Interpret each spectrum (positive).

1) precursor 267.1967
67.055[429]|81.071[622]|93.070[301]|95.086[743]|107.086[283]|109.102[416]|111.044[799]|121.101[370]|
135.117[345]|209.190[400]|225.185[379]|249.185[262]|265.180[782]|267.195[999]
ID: The ion is C16H27O3+. Observed at 633 s.
Peak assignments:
- 267.195 = C16H27O3+ (precursor)
- 249.185 = C16H25O2+
- 225.185 = C14H25O2+
- 209.190 = C14H25O+
- 135.117 = C10H15+
- 121.101 = C9H13+
- 111.044 = C6H7O2+
- 109.102 = C8H13+
- 107.086 = C8H11+
- 95.086 = C7H11+
- 93.070 = C7H9+
- 81.071 = C6H9+
- 67.055 = C5H7+

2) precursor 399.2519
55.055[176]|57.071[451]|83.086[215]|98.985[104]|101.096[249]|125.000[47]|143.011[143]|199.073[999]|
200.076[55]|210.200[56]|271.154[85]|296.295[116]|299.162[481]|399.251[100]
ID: Tri(butoxyethyl)phosphate, C18H39O7P, [M+H]+, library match (level 2). SMILES CCCCOCCOP(=O)(OCCOCCCC)OCCOCCCC. Class: Organic acids and derivatives > Organic phosphoric acids and derivatives. Observed at 633 s.
Peak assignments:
- 399.251 = C18H40O7P+ (precursor)
- 299.162 = C12H28O6P+
- 199.073 = C6H16O5P+
- 143.011 = C2H8O5P+
- 101.096 = C6H13O+
- 83.086 = C6H11+
- 57.071 = C4H9+
- 55.055 = C4H7+

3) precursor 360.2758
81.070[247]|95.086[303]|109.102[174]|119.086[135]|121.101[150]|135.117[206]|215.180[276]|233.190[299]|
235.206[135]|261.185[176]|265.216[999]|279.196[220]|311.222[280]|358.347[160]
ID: The ion is C19H38NO5+. Observed at 633 s.
Peak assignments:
- 311.222 = C18H31O4+
- 279.196 = C17H27O3+
- 265.216 = C17H29O2+
- 261.185 = C17H25O2+
- 235.206 = C16H27O+
- 233.190 = C16H25O+
- 215.180 = C16H23+
- 135.117 = C10H15+
- 121.101 = C9H13+
- 119.086 = C9H11+
- 109.102 = C8H13+
- 95.086 = C7H11+
- 81.070 = C6H9+

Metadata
Listed for the study as a whole: Synechococcus, environmental samples
Acquired on: Q Exactive HF-X
Preparation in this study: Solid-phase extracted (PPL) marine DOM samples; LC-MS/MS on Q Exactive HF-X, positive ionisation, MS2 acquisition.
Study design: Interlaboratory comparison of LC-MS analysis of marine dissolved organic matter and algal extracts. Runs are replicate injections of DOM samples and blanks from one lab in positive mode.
Method: positive mode, MS2, Q Exactive HF-X
Project: DOM Interlab-LCMS 2021 - lab 18
Keywords: DOM, Interlab LCMS
